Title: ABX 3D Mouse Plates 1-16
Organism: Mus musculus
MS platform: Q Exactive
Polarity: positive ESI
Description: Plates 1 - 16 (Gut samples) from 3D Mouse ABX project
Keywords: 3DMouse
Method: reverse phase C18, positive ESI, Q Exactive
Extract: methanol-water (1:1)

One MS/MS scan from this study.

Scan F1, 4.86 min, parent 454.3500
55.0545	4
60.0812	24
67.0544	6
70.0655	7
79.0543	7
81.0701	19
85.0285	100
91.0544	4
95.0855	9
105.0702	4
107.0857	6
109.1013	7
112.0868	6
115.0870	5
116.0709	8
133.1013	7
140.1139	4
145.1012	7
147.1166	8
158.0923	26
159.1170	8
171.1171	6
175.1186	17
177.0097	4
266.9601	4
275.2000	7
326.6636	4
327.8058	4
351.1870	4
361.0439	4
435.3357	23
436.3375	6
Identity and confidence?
[M+H]+ of CAR 19:2;O, C26H47NO5 (rule-based lipid annotation). Only the carbons, unsaturation and extra oxygens of the chain are known.
Peak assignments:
435.3357 = C26H45NO4+•
171.1171 = C13H15+
159.1170 = C12H15+
147.1166 = C11H15+
145.1012 = C11H13+
133.1013 = C10H13+
116.0709 = C5H10NO2+
109.1013 = C8H13+
107.0857 = C8H11+
95.0855 = C7H11+
91.0544 = C7H7+
85.0285 = C4H5O2+
81.0701 = C6H9+
79.0543 = C6H7+
70.0655 = C4H8N+
67.0544 = C5H7+
60.0812 = C3H10N+
